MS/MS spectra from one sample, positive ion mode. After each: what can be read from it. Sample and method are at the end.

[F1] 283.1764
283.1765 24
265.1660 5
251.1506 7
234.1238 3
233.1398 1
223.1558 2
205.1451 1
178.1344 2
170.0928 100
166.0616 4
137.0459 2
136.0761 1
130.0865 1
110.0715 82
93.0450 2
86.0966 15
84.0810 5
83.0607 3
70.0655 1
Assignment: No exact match. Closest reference: Histidinyl-Leucine, CC(C)CC(NC(=O)C(N)Cc1c[nH]cn1)C(=O)O ([M+H]+ 269.1608), shifted by +14.0157 (+CH2). So [M+H]+ of C13H22N4O3. The scaffold is a hypothesis. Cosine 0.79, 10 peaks. Eluted at 112 s.
Peaks: 283.1765 = precursor | 265.1660 = C13H21N4O2+ | 251.1506 = C12H19N4O2+ | 223.1558 = C11H19N4O+ | 178.1344 = C10H16N3+ | 170.0928 = C7H12N3O2+ | 166.0616 = C7H8N3O2+ | 137.0459 = C5H5N4O+ | 136.0761 = C8H10NO+ | 130.0865 = C6H12NO2+ | 110.0715 = C5H8N3+ | 86.0966 = C5H12N+ | 84.0810 = C5H10N+ | 83.0607 = C4H7N2+ | 70.0655 = C4H8N+

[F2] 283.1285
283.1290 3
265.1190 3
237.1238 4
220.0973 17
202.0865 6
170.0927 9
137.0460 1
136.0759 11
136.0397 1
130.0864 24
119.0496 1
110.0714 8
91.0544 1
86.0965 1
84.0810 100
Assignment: C13H19N2O5+; most likely C13H18N2O5 as [M+H]+. No structure assigned. Eluted at 106 s.
Peaks: 283.1290 = precursor | 220.0973 = C12H14NO3+ | 202.0865 = C12H12NO2+ | 136.0759 = C8H10NO+ | 130.0864 = C6H12NO2+ | 84.0810 = C5H10N+

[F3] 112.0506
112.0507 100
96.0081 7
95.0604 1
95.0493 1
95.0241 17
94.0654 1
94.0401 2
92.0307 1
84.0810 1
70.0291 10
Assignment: C4H6N3O+; most likely C4H5N3O as [M+H]+. No structure assigned. Eluted at 128 s.
Candidates for C4H5N3O [M+H]+, with the chance of each: Isocytosine, Nc1nc(=O)cc[nH]1 (32%) | Cytosine, N=c1ccnc(O)[nH]1 (9%) | none of these (59%)
Peaks: 112.0507 = precursor | 95.0241 = C4H3N2O+ | 94.0401 = C4H4N3+ | 70.0291 = C3H4NO+

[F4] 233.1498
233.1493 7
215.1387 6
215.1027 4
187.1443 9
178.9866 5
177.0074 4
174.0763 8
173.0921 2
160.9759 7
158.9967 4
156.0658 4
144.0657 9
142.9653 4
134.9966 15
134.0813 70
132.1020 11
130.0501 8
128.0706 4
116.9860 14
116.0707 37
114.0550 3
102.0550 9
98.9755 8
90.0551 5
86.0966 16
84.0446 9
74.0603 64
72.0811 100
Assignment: C10H21N2O4+; most likely C10H20N2O4 as [M+H]+. No structure assigned. Eluted at 173 s.
Candidates for C10H20N2O4 [M+H]+, with the chance of each: COC(=O)C(NC(=O)C(N)C(C)C)C(C)O (in silico) (20%) | none of these (80%)
Peaks: 233.1493 = precursor | 215.1387 = C10H19N2O3+ | 187.1443 = C9H19N2O2+ | 174.0763 = C7H12NO4+ | 144.0657 = C6H10NO3+ | 134.0813 = C5H12NO3+ | 132.1020 = C6H14NO2+ | 130.0501 = C5H8NO3+ | 128.0706 = C6H10NO2+ | 116.0707 = C5H10NO2+ | 102.0550 = C4H8NO2+ | 90.0551 = C3H8NO2+ | 86.0966 = C5H12N+ | 84.0446 = C4H6NO+ | 74.0603 = C3H8NO+ | 72.0811 = C4H10N+

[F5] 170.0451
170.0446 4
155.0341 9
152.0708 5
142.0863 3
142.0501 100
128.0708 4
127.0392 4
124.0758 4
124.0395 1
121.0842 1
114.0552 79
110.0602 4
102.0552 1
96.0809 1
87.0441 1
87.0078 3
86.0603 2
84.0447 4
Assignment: The ion is C7H8NO4+. Eluted at 220 s.
Peaks: 170.0446 = precursor | 142.0501 = C6H8NO3+ | 127.0392 = C6H7O3+ | 114.0552 = C5H8NO2+ | 84.0447 = C4H6NO+

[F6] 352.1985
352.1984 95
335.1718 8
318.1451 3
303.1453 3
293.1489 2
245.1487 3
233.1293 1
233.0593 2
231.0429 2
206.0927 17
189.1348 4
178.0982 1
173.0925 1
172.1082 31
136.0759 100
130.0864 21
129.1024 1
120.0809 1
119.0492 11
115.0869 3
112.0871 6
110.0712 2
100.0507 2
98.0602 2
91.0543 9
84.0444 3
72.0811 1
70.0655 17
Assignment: C16H26N5O4+; most likely C16H25N5O4 as [M+H]+. No structure assigned. Eluted at 190 s.
Candidates for C16H25N5O4 [M+H]+, with the chance of each: COC(=O)C(CCCN=C(N)N)NC(=O)C(N)Cc1ccc(O)cc1 (13%) | none of these (87%)
Peaks: 352.1984 = precursor | 335.1718 = C16H23N4O4+ | 206.0927 = C10H12N3O2+ | 189.1348 = C7H17N4O2+ | 172.1082 = C7H14N3O2+ | 136.0759 = C8H10NO+ | 130.0864 = C6H12NO2+ | 119.0492 = C8H7O+ | 112.0871 = C5H10N3+ | 91.0543 = C7H7+ | 70.0655 = C4H8N+

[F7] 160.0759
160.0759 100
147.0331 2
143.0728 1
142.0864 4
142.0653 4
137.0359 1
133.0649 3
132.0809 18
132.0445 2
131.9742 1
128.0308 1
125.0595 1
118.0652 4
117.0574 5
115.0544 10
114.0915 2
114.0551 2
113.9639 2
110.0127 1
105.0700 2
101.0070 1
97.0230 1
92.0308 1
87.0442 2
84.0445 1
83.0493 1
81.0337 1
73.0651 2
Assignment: The ion is C10H10NO+. Eluted at 130 s.
Peaks: 160.0759 = precursor | 142.0653 = C10H8N+ | 133.0649 = C9H9O+ | 132.0809 = C9H10N+ | 132.0445 = C8H6NO+ | 118.0652 = C8H8N+ | 117.0574 = C8H7N+• | 115.0544 = C9H7+ | 105.0700 = C8H9+ | 84.0445 = C4H6NO+ | 83.0493 = C5H7O+ | 81.0337 = C5H5O+

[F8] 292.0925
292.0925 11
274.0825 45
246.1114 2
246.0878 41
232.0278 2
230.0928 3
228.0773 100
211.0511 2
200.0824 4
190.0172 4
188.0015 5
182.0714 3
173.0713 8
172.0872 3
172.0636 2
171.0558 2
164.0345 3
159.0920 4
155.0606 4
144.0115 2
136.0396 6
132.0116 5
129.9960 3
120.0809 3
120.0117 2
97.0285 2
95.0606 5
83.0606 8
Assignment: C13H14N3O5+; most likely C13H13N3O5 as [M+H]+. No structure assigned. Eluted at 243 s.
Peaks: 292.0925 = precursor | 274.0825 = C13H12N3O4+ | 246.0878 = C12H12N3O3+ | 228.0773 = C12H10N3O2+ | 200.0824 = C11H10N3O+ | 173.0713 = C10H9N2O+ | 136.0396 = C7H6NO2+ | 95.0606 = C5H7N2+ | 83.0606 = C4H7N2+

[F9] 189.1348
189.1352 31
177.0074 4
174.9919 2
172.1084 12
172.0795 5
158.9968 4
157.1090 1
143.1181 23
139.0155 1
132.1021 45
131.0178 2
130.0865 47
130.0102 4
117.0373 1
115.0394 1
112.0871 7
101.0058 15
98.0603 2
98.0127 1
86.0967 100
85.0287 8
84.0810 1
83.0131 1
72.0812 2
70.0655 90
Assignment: C7H17N4O2+; most likely C7H16N4O2 as [M+H]+. No structure assigned. Likely class: Carboxylic acids and derivatives. Eluted at 206 s.
Peaks: 189.1352 = precursor | 172.1084 = C7H14N3O2+ | 132.1021 = C6H14NO2+ | 130.0865 = C6H12NO2+ | 112.0871 = C5H10N3+ | 86.0967 = C5H12N+ | 85.0287 = C4H5O2+ | 70.0655 = C4H8N+

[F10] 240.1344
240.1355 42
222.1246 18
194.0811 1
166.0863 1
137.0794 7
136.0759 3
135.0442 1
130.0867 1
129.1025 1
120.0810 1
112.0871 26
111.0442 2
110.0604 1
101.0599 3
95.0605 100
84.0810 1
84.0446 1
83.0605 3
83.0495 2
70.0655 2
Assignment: C11H18N3O3+; most likely C11H17N3O3 as [M+H]+. No structure assigned. Likely class: Fatty Acyls. Eluted at 131 s.
Peaks: 240.1355 = precursor | 222.1246 = C11H16N3O2+ | 112.0871 = C5H10N3+ | 95.0605 = C5H7N2+

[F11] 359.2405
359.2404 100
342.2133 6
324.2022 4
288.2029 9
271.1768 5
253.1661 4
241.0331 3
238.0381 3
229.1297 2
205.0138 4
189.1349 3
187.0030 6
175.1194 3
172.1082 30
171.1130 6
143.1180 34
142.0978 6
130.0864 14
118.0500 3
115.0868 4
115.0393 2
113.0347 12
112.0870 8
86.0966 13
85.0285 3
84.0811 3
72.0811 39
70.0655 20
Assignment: C15H31N6O4+; most likely C15H30N6O4 as [M+H]+. No structure assigned. Likely class: Polypeptides. Eluted at 132 s.
Peaks: 359.2404 = precursor | 342.2133 = C15H28N5O4+ | 324.2022 = C15H26N5O3+ | 288.2029 = C12H26N5O3+ | 271.1768 = C12H23N4O3+ | 253.1661 = C12H21N4O2+ | 229.1297 = C9H17N4O3+ | 189.1349 = C7H17N4O2+ | 175.1194 = C6H15N4O2+ | 172.1082 = C7H14N3O2+ | 171.1130 = C8H15N2O2+ | 143.1180 = C7H15N2O+ | 142.0978 = C6H12N3O+ | 130.0864 = C6H12NO2+ | 118.0500 = C4H8NO3+ | 115.0868 = C5H11N2O+ | 113.0347 = C4H5N2O2+ | 112.0870 = C5H10N3+ | 86.0966 = C5H12N+ | 85.0285 = C4H5O2+ | 84.0811 = C5H10N+ | 72.0811 = C4H10N+ | 70.0655 = C4H8N+

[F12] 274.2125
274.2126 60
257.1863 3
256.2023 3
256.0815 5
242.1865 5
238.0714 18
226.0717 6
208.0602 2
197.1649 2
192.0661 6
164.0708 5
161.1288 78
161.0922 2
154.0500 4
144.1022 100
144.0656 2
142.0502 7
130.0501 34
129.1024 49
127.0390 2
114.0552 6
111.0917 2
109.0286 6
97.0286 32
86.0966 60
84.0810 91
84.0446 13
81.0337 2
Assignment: C13H28N3O3+; most likely C13H27N3O3 as [M+H]+. No structure assigned. Likely class: Carboxylic acids and derivatives. Eluted at 163 s.
Peaks: 274.2126 = precursor | 242.1865 = C12H24N3O2+ | 161.1288 = C7H17N2O2+ | 144.1022 = C7H14NO2+ | 142.0502 = C6H8NO3+ | 130.0501 = C5H8NO3+ | 129.1024 = C6H13N2O+ | 114.0552 = C5H8NO2+ | 109.0286 = C6H5O2+ | 97.0286 = C5H5O2+ | 86.0966 = C5H12N+ | 84.0810 = C5H10N+ | 84.0446 = C4H6NO+

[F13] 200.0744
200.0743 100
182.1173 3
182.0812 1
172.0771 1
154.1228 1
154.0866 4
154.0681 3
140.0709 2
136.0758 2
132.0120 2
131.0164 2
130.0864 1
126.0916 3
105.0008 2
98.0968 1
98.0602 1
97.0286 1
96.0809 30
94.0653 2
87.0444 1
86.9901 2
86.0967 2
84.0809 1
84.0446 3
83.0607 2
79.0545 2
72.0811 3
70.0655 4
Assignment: The ion is C9H14NO2S+. Likely class: Carboxylic acids and derivatives. Eluted at 150 s.
Candidates, with the chance of each: 2-cyclopentyl-4,5-dihydro-1,3-thiazole-4-carboxylic acid, O=C(O)C1CSC(C2CCCC2)=N1 as [M+H]+ (6%) | 2-(cyclopentanecarbonylamino)-3-sulfanylpropanoic acid, O=C(NC(CS)C(=O)O)C1CCCC1 as [M+H-H2O]+ (4%) | none of these (90%)
Peaks: 200.0743 = precursor | 154.0866 = C8H12NO2+ | 154.0681 = C8H12NS+ | 140.0709 = C7H10NO2+ | 136.0758 = C8H10NO+ | 132.0120 = C4H6NO2S+ | 131.0164 = C5H7O2S+ | 126.0916 = C7H12NO+ | 105.0008 = C3H5O2S+ | 98.0968 = C6H12N+ | 96.0809 = C6H10N+ | 94.0653 = C6H8N+ | 87.0444 = C4H7O2+ | 86.9901 = C3H3OS+ | 86.0967 = C5H12N+ | 84.0809 = C5H10N+ | 84.0446 = C4H6NO+ | 79.0545 = C6H7+ | 72.0811 = C4H10N+ | 70.0655 = C4H8N+

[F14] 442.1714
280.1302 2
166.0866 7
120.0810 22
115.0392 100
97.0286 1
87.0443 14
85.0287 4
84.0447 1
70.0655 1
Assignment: The ion is C20H28NO10+. Eluted at 204 s.
Peaks: 166.0866 = C9H12NO2+ | 120.0810 = C8H10N+ | 115.0392 = C5H7O3+ | 87.0443 = C4H7O2+ | 85.0287 = C4H5O2+

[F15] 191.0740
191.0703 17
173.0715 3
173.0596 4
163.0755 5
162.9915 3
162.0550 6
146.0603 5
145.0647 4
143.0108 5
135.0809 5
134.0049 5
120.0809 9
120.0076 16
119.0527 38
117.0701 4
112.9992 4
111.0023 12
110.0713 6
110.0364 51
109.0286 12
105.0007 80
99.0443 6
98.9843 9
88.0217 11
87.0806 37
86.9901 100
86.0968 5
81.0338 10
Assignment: The ion is C8H15O3S+. This ion alone may not settle the call. Eluted at 255 s.
Peaks: 119.0527 = C5H11OS+ | 110.0364 = C6H6O2+• | 109.0286 = C6H5O2+ | 105.0007 = C3H5O2S+ | 99.0443 = C5H7O2+ | 87.0806 = C5H11O+ | 86.9901 = C3H3OS+ | 81.0338 = C5H5O+

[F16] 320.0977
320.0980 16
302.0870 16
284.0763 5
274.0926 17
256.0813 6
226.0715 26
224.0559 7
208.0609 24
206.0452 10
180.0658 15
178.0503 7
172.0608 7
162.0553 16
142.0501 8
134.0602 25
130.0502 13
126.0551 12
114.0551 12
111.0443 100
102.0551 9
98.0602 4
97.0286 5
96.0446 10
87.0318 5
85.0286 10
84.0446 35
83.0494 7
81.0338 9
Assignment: The ion is C12H18NO9+. Eluted at 235 s.
Peaks: 320.0980 = precursor | 302.0870 = C12H16NO8+ | 284.0763 = C12H14NO7+ | 274.0926 = C11H16NO7+ | 256.0813 = C11H14NO6+ | 226.0715 = C10H12NO5+ | 224.0559 = C10H10NO5+ | 208.0609 = C10H10NO4+ | 206.0452 = C10H8NO4+ | 180.0658 = C9H10NO3+ | 178.0503 = C9H8NO3+ | 172.0608 = C7H10NO4+ | 162.0553 = C9H8NO2+ | 142.0501 = C6H8NO3+ | 134.0602 = C8H8NO+ | 130.0502 = C5H8NO3+ | 126.0551 = C6H8NO2+ | 114.0551 = C5H8NO2+ | 111.0443 = C6H7O2+ | 102.0551 = C4H8NO2+ | 98.0602 = C5H8NO+ | 97.0286 = C5H5O2+ | 96.0446 = C5H6NO+ | 85.0286 = C4H5O2+ | 84.0446 = C4H6NO+ | 83.0494 = C5H7O+ | 81.0338 = C5H5O+

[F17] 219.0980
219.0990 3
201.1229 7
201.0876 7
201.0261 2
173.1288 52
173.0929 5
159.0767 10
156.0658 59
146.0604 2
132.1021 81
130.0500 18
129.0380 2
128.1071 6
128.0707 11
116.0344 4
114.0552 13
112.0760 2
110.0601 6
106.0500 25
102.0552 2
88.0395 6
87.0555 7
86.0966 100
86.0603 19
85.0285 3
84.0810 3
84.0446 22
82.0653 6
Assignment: Level 3: related to the [M+H]+ ion of gamma-Glutamylleucine, CC(C)CC(NC(=O)CCC(N)C(=O)O)C(=O)O, with -C3H6 (-42.0470 Da). Ion C8H15N2O5+, neutral C8H14N2O5. The link is tentative. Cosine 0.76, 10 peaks. Eluted at 168 s.
Peaks: 219.0990 = precursor | 201.0876 = C8H13N2O4+ | 156.0658 = C7H10NO3+ | 132.1021 = C6H14NO2+ | 130.0500 = C5H8NO3+ | 128.0707 = C6H10NO2+ | 110.0601 = C6H8NO+ | 102.0552 = C4H8NO2+ | 86.0966 = C5H12N+ | 86.0603 = C4H8NO+ | 84.0446 = C4H6NO+

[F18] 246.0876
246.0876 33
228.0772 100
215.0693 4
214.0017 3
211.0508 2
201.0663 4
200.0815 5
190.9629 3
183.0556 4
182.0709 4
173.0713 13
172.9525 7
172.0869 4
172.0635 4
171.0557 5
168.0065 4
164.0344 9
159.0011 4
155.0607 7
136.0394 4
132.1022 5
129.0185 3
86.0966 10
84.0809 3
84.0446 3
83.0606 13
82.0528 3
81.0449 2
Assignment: The ion is C12H12N3O3+. Eluted at 254 s.
Peaks: 246.0876 = precursor | 228.0772 = C12H10N3O2+ | 200.0815 = C11H10N3O+ | 183.0556 = C11H7N2O+ | 182.0709 = C11H8N3+ | 173.0713 = C10H9N2O+ | 171.0557 = C10H7N2O+ | 164.0344 = C8H6NO3+ | 155.0607 = C10H7N2+ | 83.0606 = C4H7N2+

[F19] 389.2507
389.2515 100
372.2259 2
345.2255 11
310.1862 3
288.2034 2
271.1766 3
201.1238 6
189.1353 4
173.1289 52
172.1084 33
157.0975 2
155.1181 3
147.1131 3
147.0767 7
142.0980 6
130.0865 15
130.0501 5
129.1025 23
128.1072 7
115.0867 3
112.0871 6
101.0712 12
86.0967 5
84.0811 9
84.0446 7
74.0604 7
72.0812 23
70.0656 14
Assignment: C16H33N6O5+; most likely C16H32N6O5 as [M+H]+. No structure assigned. Eluted at 143 s.
Candidates for C16H32N6O5 [M+H]+, with the chance of each: COC(=O)C(CCCN=C(N)N)NC(=O)C(NC(=O)C(N)C(C)O)C(C)C (in silico) (14%) | none of these (86%)
Peaks: 389.2515 = precursor | 372.2259 = C16H30N5O5+ | 345.2255 = C14H29N6O4+ | 271.1766 = C12H23N4O3+ | 201.1238 = C9H17N2O3+ | 189.1353 = C7H17N4O2+ | 173.1289 = C8H17N2O2+ | 172.1084 = C7H14N3O2+ | 157.0975 = C7H13N2O2+ | 155.1181 = C8H15N2O+ | 147.1131 = C6H15N2O2+ | 147.0767 = C5H11N2O3+ | 142.0980 = C6H12N3O+ | 130.0865 = C6H12NO2+ | 130.0501 = C5H8NO3+ | 129.1025 = C6H13N2O+ | 128.1072 = C7H14NO+ | 115.0867 = C5H11N2O+ | 112.0871 = C5H10N3+ | 101.0712 = C4H9N2O+ | 86.0967 = C5H12N+ | 84.0811 = C5H10N+ | 84.0446 = C4H6NO+ | 74.0604 = C3H8NO+ | 72.0812 = C4H10N+ | 70.0656 = C4H8N+

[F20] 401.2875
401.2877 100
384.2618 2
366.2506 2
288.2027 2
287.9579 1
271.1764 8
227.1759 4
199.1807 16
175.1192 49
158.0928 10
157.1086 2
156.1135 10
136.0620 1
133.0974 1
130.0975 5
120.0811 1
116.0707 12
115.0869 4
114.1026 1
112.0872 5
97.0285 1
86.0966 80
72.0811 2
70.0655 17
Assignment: isoleucylleucylarginine, CCC(C)C(N)C(=O)NC(CC(C)C)C(=O)NC(CCCN=C(N)N)C(=O)O or a close isomer (C18H36N6O4, [M+H]+). Likely class: Polypeptides. Eluted at 190 s.
Candidates for C18H36N6O4 [M+H]+, with the chance of each: leucylleucylarginine, CC(C)CC(N)C(=O)NC(CC(C)C)C(=O)NC(CCCN=C(N)N)C(=O)O (30%) | isoleucylleucylarginine, CCC(C)C(N)C(=O)NC(CC(C)C)C(=O)NC(CCCN=C(N)N)C(=O)O (4%) | leucylisoleucylarginine, CCC(C)C(NC(=O)C(N)CC(C)C)C(=O)NC(CCCN=C(N)N)C(=O)O (3%) | none of these (63%)
Peaks: 401.2877 = precursor | 271.1764 = C12H23N4O3+ | 227.1759 = C12H23N2O2+ | 199.1807 = C11H23N2O+ | 175.1192 = C6H15N4O2+ | 158.0928 = C6H12N3O2+ | 156.1135 = C7H14N3O+ | 130.0975 = C5H12N3O+ | 116.0707 = C5H10NO2+ | 115.0869 = C5H11N2O+ | 112.0872 = C5H10N3+ | 86.0966 = C5H12N+ | 70.0655 = C4H8N+

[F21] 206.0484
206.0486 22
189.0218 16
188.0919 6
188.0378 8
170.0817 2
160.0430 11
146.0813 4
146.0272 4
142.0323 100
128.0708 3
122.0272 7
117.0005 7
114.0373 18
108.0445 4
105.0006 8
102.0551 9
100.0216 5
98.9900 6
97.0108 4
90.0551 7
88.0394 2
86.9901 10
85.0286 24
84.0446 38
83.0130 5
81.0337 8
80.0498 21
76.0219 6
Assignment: C7H12NO4S+; most likely C7H11NO4S as [M+H]+. No structure assigned. Eluted at 134 s.
Candidates for C7H11NO4S [M+H]+, with the chance of each: 4-[[(1R)-1-carboxy-2-sulfanylethyl]amino]but-2-enoic acid, O=C(O)C=CCNC(CS)C(=O)O (17%) | O=C(O)CCC1NC(C(=O)O)CS1 (in silico) (13%) | 4-[(2R)-2-amino-2-carboxyethyl]sulfanylbut-2-enoic acid, NC(CSCC=CC(=O)O)C(=O)O (4%) | none of these (66%)
Peaks: 206.0486 = precursor | 189.0218 = C7H9O4S+ | 188.0378 = C7H10NO3S+ | 160.0430 = C6H10NO2S+ | 146.0813 = C6H12NO3+ | 146.0272 = C5H8NO2S+ | 142.0323 = C6H8NOS+ | 122.0272 = C3H8NO2S+ | 117.0005 = C4H5O2S+ | 114.0373 = C5H8NS+ | 108.0445 = C6H6NO+ | 105.0006 = C3H5O2S+ | 102.0551 = C4H8NO2+ | 100.0216 = C4H6NS+ | 98.9900 = C4H3OS+ | 97.0108 = C5H5S+ | 90.0551 = C3H8NO2+ | 86.9901 = C3H3OS+ | 85.0286 = C4H5O2+ | 84.0446 = C4H6NO+ | 83.0130 = C4H3O2+ | 81.0337 = C5H5O+ | 80.0498 = C5H6N+ | 76.0219 = C2H6NS+

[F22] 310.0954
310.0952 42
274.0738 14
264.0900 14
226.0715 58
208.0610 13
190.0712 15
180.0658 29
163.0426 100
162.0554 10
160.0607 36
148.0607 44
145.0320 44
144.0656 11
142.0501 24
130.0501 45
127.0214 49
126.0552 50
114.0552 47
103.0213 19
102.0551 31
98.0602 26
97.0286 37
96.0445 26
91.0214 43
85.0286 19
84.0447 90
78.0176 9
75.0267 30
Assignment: Best ion formula, uncertain: C11H20NO7S+. Eluted at 128 s.
Peaks: 310.0952 = precursor | 274.0738 = C11H16NO5S+ | 264.0900 = C10H18NO5S+ | 226.0715 = C10H12NO5+ | 208.0610 = C10H10NO4+ | 190.0712 = C7H12NO5+ | 180.0658 = C9H10NO3+ | 163.0426 = C6H11O3S+ | 162.0554 = C9H8NO2+ | 160.0607 = C6H10NO4+ | 148.0607 = C5H10NO4+ | 145.0320 = C6H9O2S+ | 144.0656 = C6H10NO3+ | 142.0501 = C6H8NO3+ | 130.0501 = C5H8NO3+ | 127.0214 = C6H7OS+ | 126.0552 = C6H8NO2+ | 114.0552 = C5H8NO2+ | 103.0213 = C4H7OS+ | 102.0551 = C4H8NO2+ | 98.0602 = C5H8NO+ | 97.0286 = C5H5O2+ | 96.0445 = C5H6NO+ | 91.0214 = C3H7OS+ | 85.0286 = C4H5O2+ | 84.0447 = C4H6NO+ | 75.0267 = C3H7S+

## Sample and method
Species: Solanum lycopersicum
Acquired on: Q Exactive
This injection: material: Locular Tissue; extract: methanol-water (1:1); method: Scherzo column, positive ESI, Q Exactive
Study: Tomato Endophyte Positive Mode
Tags: Tomato, Endophyte
Repository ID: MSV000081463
